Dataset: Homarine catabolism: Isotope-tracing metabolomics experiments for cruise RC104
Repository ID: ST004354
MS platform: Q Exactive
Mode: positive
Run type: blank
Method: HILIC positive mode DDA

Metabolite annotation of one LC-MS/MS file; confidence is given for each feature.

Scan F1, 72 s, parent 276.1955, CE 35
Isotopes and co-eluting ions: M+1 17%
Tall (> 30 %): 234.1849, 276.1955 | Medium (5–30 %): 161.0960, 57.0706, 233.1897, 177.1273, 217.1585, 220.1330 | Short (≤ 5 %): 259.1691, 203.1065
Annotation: Composition C17H26NO2+; not identified further.
Peak formulas, by exact mass: 276.1955: C17H26NO2+ precursor; 259.1691: C17H23O2+; 234.1849: C15H24NO+; 233.1897: C16H25O+; 220.1330: C13H18NO2+; 217.1585: C15H21O+; 203.1065: C13H15O2+; 177.1273: C12H17O+; 161.0960: C11H13O+; 57.0706: C4H9+
Possible structures for C17H25NO2 [M+H]+ (probability): CC(C)(C)c1cc(C2CC(=O)N2)cc(C(C)(C)C)c1O (in silico), p=0.10; 3-(3,5-ditert-butyl-2-hydroxyphenyl)prop-2-enamide, CC(C)(C)c1cc(C=CC(N)=O)c(O)c(C(C)(C)C)c1, p=0.03; something else, p=0.87

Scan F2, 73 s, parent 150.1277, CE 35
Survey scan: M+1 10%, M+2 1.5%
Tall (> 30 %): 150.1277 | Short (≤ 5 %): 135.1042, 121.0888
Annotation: Composition C10H16N+; not identified further.
Peak formulas, by exact mass: 150.1277: C10H16N+ precursor; 135.1042: C9H13N+•; 121.0888: C8H11N+•

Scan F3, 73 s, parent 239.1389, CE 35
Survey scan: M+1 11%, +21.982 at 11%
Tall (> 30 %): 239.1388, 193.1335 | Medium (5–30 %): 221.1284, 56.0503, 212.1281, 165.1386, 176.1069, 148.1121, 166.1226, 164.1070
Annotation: Composition C12H19N2O3+; not identified further. Class: Carboxylic acids and derivatives.
Peak formulas, by exact mass: 239.1388: C12H19N2O3+ precursor; 221.1284: C12H17N2O2+; 212.1281: C11H18NO3+; 193.1335: C11H17N2O+; 176.1069: C11H14NO+; 166.1226: C10H16NO+; 165.1386: C10H17N2+; 164.1070: C10H14NO+; 148.1121: C10H14N+; 56.0503: C3H6N+

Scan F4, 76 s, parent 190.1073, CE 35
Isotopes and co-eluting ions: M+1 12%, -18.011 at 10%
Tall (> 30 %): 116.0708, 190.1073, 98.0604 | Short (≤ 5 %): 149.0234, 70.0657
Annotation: Composition C8H16NO4+; not identified further. Class: Carboxylic acids and derivatives.
Peak formulas, by exact mass: 190.1073: C8H16NO4+ precursor; 116.0708: C5H10NO2+; 98.0604: C5H8NO+; 70.0657: C4H8N+

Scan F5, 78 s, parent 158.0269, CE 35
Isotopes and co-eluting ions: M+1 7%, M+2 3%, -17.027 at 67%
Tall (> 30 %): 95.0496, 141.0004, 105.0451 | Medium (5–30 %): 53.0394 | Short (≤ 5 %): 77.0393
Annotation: Composition C6H8NO2S+; not identified further. Class: Benzene and substituted derivatives.
Peak formulas, by exact mass: 141.0004: C6H5O2S+; 95.0496: C6H7O+; 77.0393: C6H5+; 53.0394: C4H5+

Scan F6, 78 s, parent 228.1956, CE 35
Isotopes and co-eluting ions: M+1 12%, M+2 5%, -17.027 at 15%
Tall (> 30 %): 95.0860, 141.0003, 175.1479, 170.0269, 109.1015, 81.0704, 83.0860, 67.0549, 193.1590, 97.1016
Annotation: Composition C13H26NO2+; not identified further.
Peak formulas, by exact mass: 193.1590: C13H21O+; 175.1479: C13H19+; 109.1015: C8H13+; 97.1016: C7H13+; 95.0860: C7H11+; 83.0860: C6H11+; 81.0704: C6H9+; 67.0549: C5H7+

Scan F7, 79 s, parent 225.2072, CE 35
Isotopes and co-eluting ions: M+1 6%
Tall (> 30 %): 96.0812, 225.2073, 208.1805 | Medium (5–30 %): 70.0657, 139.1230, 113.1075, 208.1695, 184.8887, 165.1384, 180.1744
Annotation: Ion C12H25N4+, likely [M+H]+ of C12H24N4; structure open.
Peak formulas, by exact mass: 225.2073: C12H25N4+ precursor; 208.1805: C12H22N3+; 165.1384: C10H17N2+; 139.1230: C8H15N2+; 113.1075: C6H13N2+; 96.0812: C6H10N+; 70.0657: C4H8N+
Possible structures for C12H24N4 [M+H]+ (probability): CC1CC2NC(C)NC3NC(C)CC(N1)C23, p=0.14; 5,12-dimethyl-1,4,8,11-tetrazacyclotetradeca-4,11-diene, CC1=NCCNCCC(C)=NCCNCC1, p=0.10; CC1CC2NC(C)CC3NC(C)CC(N1)N32, p=0.04; something else, p=0.72

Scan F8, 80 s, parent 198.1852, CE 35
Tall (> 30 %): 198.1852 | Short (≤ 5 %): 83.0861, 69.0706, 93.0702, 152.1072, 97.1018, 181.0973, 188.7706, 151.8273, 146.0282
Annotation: Composition C12H24NO+; not identified further.
Peak formulas, by exact mass: 198.1852: C12H24NO+ precursor; 97.1018: C7H13+; 93.0702: C7H9+; 83.0861: C6H11+; 69.0706: C5H9+

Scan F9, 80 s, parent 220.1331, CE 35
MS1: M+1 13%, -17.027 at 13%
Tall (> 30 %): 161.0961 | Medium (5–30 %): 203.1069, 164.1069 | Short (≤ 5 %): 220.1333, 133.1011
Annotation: Composition C13H18NO2+; not identified further.
Peak formulas, by exact mass: 220.1333: C13H18NO2+ precursor; 203.1069: C13H15O2+; 164.1069: C10H14NO+; 161.0961: C11H13O+

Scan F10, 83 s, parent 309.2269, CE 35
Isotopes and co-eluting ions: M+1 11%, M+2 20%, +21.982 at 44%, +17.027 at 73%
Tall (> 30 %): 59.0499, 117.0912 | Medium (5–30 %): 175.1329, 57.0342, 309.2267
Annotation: Composition C15H33O6+; not identified further. Class: Organooxygen compounds.
Peak formulas, by exact mass: 309.2267: C15H33O6+ precursor; 175.1329: C9H19O3+; 117.0912: C6H13O2+; 59.0499: C3H7O+; 57.0342: C3H5O+

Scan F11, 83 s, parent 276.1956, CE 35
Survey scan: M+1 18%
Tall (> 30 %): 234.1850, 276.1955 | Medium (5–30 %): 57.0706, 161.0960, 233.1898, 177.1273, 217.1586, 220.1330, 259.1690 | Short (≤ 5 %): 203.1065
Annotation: Composition C17H26NO2+; not identified further.
Peak formulas, by exact mass: 276.1955: C17H26NO2+ precursor; 259.1690: C17H23O2+; 234.1850: C15H24NO+; 233.1898: C16H25O+; 220.1330: C13H18NO2+; 217.1586: C15H21O+; 203.1065: C13H15O2+; 177.1273: C12H17O+; 161.0960: C11H13O+; 57.0706: C4H9+
Possible structures for C17H25NO2 [M+H]+ (probability): CC(C)(C)c1cc(C2CC(=O)N2)cc(C(C)(C)C)c1O (in silico), p=0.10; 3-(3,5-ditert-butyl-2-hydroxyphenyl)prop-2-enamide, CC(C)(C)c1cc(C=CC(N)=O)c(O)c(C(C)(C)C)c1, p=0.03; something else, p=0.87

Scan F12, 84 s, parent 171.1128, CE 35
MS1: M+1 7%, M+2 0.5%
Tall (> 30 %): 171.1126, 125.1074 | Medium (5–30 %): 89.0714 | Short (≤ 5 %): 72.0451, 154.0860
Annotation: Ion C8H15N2O2+, likely [M+H]+ of C8H14N2O2; structure open. Class: Carboxylic acids and derivatives.
Peak formulas, by exact mass: 171.1126: C8H15N2O2+ precursor; 125.1074: C7H13N2+; 89.0714: C3H9N2O+; 72.0451: C3H6NO+

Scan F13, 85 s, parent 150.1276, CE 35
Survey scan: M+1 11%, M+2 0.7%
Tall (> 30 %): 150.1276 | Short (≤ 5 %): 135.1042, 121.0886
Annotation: Composition C10H16N+; not identified further.
Peak formulas, by exact mass: 150.1276: C10H16N+ precursor; 135.1042: C9H13N+•; 121.0886: C8H11N+•

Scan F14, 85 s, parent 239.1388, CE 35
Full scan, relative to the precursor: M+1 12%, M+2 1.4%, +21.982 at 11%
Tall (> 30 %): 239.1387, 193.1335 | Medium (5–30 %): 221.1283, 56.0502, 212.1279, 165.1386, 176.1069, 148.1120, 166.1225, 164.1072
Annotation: Composition C12H19N2O3+; not identified further.
Peak formulas, by exact mass: 239.1387: C12H19N2O3+ precursor; 221.1283: C12H17N2O2+; 212.1279: C11H18NO3+; 193.1335: C11H17N2O+; 176.1069: C11H14NO+; 166.1225: C10H16NO+; 165.1386: C10H17N2+; 164.1072: C10H14NO+; 148.1120: C10H14N+; 56.0502: C3H6N+

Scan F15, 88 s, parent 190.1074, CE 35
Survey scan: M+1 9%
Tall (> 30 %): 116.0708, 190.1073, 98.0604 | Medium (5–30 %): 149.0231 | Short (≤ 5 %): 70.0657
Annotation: Composition C8H16NO4+; not identified further. Class: Carboxylic acids and derivatives.
Peak formulas, by exact mass: 190.1073: C8H16NO4+ precursor; 116.0708: C5H10NO2+; 98.0604: C5H8NO+

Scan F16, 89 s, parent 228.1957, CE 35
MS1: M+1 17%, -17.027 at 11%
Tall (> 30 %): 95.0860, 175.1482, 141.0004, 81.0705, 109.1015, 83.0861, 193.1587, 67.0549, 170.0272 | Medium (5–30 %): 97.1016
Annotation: Composition C13H26NO2+; not identified further. Class: Fatty Acyls.
Peak formulas, by exact mass: 193.1587: C13H21O+; 175.1482: C13H19+; 109.1015: C8H13+; 97.1016: C7H13+; 95.0860: C7H11+; 83.0861: C6H11+; 81.0705: C6H9+; 67.0549: C5H7+

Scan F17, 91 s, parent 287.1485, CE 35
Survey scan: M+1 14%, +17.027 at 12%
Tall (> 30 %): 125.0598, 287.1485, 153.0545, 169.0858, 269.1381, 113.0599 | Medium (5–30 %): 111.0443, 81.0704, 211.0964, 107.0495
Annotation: Composition C14H23O6+; not identified further.
Peak formulas, by exact mass: 287.1485: C14H23O6+ precursor; 269.1381: C14H21O5+; 211.0964: C11H15O4+; 169.0858: C9H13O3+; 153.0545: C8H9O3+; 125.0598: C7H9O2+; 113.0599: C6H9O2+; 111.0443: C6H7O2+; 107.0495: C7H7O+; 81.0704: C6H9+

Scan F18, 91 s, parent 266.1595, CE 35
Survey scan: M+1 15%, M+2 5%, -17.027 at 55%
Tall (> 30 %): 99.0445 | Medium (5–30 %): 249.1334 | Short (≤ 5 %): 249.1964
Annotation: Composition C11H24NO6+; not identified further.
Peak formulas, by exact mass: 249.1334: C11H21O6+; 99.0445: C5H7O2+

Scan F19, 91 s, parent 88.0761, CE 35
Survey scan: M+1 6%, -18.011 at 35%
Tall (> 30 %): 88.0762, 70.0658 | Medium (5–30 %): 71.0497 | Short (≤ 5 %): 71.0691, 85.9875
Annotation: Composition C4H10NO+; not identified further.
Peak formulas, by exact mass: 88.0762: C4H10NO+ precursor; 71.0497: C4H7O+; 70.0658: C4H8N+
Possible structures for C4H9NO [M+H]+ (probability): 3-methylazetidin-2-ol, CC1CNC1O, p=0.07; 3-aminobut-3-en-2-ol, C=C(N)C(C)O, p=0.07; 2-(1-Aziridinyl)ethanol, OCCN1CC1, p=0.06; 2-aminobut-3-en-2-ol, C=CC(C)(N)O, p=0.04; something else, p=0.76

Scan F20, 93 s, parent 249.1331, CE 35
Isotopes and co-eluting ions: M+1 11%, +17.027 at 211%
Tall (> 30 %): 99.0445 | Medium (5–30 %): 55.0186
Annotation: Ion C11H21O6+, likely [M+H]+ of C11H20O6; structure open.
Peak formulas, by exact mass: 99.0445: C5H7O2+; 55.0186: C3H3O+
Possible structures for C11H20O6 [M+H]+ (probability): 2-[2-[2-(2-hydroxyethoxy)ethoxy]ethoxy]ethyl prop-2-enoate, C=CC(=O)OCCOCCOCCOCCO, p=0.49; C=CC(=O)OCCOC(C)C(CO)(CO)CO, p=0.07; something else, p=0.44

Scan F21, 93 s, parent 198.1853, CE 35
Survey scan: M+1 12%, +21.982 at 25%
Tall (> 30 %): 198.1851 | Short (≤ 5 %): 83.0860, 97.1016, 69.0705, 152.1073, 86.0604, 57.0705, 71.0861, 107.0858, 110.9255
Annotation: Composition C12H24NO+; not identified further.
Peak formulas, by exact mass: 198.1851: C12H24NO+ precursor; 107.0858: C8H11+; 97.1016: C7H13+; 86.0604: C4H8NO+; 83.0860: C6H11+; 71.0861: C5H11+; 69.0705: C5H9+; 57.0705: C4H9+
Possible structures for C12H23NO [M+H]+ (probability): N-Octyl-2-pyrrolidone, CCCCCCCCN1CCCC1=O, p=0.27; 2,4-dimethyldec-2-enamide, CCCCCCC(C)C=C(C)C(N)=O, p=0.03; something else, p=0.70

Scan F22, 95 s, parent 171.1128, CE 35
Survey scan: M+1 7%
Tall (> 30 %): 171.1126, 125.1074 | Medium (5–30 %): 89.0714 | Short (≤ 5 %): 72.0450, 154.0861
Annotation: Ion C8H15N2O2+, likely [M+H]+ of C8H14N2O2; structure open. Class: Carboxylic acids and derivatives.
Peak formulas, by exact mass: 171.1126: C8H15N2O2+ precursor; 125.1074: C7H13N2+; 89.0714: C3H9N2O+; 72.0450: C3H6NO+

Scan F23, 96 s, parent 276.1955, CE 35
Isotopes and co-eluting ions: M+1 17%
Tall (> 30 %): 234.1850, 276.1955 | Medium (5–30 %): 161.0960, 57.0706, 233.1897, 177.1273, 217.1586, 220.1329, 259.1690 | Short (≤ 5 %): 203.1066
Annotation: Composition C17H26NO2+; not identified further.
Peak formulas, by exact mass: 276.1955: C17H26NO2+ precursor; 259.1690: C17H23O2+; 234.1850: C15H24NO+; 233.1897: C16H25O+; 220.1329: C13H18NO2+; 217.1586: C15H21O+; 203.1066: C13H15O2+; 177.1273: C12H17O+; 161.0960: C11H13O+; 57.0706: C4H9+
Possible structures for C17H25NO2 [M+H]+ (probability): CC(C)(C)c1cc(C2CC(=O)N2)cc(C(C)(C)C)c1O (in silico), p=0.10; 3-(3,5-ditert-butyl-2-hydroxyphenyl)prop-2-enamide, CC(C)(C)c1cc(C=CC(N)=O)c(O)c(C(C)(C)C)c1, p=0.03; something else, p=0.87

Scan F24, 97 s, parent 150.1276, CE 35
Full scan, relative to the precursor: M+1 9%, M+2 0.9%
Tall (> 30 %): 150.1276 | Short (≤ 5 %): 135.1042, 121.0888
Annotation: Composition C10H16N+; not identified further.
Peak formulas, by exact mass: 150.1276: C10H16N+ precursor; 135.1042: C9H13N+•; 121.0888: C8H11N+•

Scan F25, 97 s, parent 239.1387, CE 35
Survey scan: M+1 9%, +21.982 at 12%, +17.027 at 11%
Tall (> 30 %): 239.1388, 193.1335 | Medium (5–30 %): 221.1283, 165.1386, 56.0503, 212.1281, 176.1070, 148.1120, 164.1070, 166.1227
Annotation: Composition C12H19N2O3+; not identified further. Class: Carboxylic acids and derivatives.
Peak formulas, by exact mass: 239.1388: C12H19N2O3+ precursor; 221.1283: C12H17N2O2+; 212.1281: C11H18NO3+; 193.1335: C11H17N2O+; 176.1070: C11H14NO+; 166.1227: C10H16NO+; 165.1386: C10H17N2+; 164.1070: C10H14NO+; 148.1120: C10H14N+; 56.0503: C3H6N+

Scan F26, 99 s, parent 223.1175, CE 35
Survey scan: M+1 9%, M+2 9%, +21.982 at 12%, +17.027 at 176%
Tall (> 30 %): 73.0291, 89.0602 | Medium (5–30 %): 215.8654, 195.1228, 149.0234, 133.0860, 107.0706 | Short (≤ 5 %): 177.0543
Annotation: Composition C9H19O6+; not identified further.
Peak formulas, by exact mass: 195.1228: C8H19O5+; 133.0860: C6H13O3+; 107.0706: C4H11O3+; 89.0602: C4H9O2+; 73.0291: C3H5O2+

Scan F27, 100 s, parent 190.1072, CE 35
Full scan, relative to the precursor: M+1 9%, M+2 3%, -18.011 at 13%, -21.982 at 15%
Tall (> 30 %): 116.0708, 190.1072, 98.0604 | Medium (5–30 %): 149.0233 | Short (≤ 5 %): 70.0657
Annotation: Composition C8H16NO4+; not identified further. Class: Carboxylic acids and derivatives.
Peak formulas, by exact mass: 190.1072: C8H16NO4+ precursor; 116.0708: C5H10NO2+; 98.0604: C5H8NO+

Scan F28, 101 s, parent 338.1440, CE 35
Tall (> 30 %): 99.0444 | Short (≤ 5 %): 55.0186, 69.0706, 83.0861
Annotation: Ion C13H24NO9+, likely [M+NH4]+ of C13H20O9; structure open.
Peak formulas, by exact mass: 99.0444: C5H7O2+

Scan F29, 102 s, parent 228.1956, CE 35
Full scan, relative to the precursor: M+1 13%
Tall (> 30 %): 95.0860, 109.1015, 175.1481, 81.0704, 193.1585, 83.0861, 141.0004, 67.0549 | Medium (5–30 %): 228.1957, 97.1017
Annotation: Composition C13H26NO2+; not identified further. Class: Fatty Acyls.
Peak formulas, by exact mass: 228.1957: C13H26NO2+ precursor; 193.1585: C13H21O+; 175.1481: C13H19+; 109.1015: C8H13+; 97.1017: C7H13+; 95.0860: C7H11+; 83.0861: C6H11+; 81.0704: C6H9+; 67.0549: C5H7+

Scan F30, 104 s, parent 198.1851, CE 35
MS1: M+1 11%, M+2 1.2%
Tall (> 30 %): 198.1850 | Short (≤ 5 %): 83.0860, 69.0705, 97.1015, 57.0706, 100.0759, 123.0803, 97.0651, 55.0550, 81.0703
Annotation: Composition C12H24NO+; not identified further. Class: Piperidines.
Peak formulas, by exact mass: 198.1850: C12H24NO+ precursor; 100.0759: C5H10NO+; 97.1015: C7H13+; 97.0651: C6H9O+; 83.0860: C6H11+; 81.0703: C6H9+; 69.0705: C5H9+; 57.0706: C4H9+; 55.0550: C4H7+
Possible structures (probability): Azacyclotridecan-2-one, O=C1CCCCCCCCCCCN1 as [M+H]+, p=0.06; 12-Aminododecanoic acid, NCCCCCCCCCCCC(=O)O as [M+H-H2O]+, p=0.04; something else, p=0.90
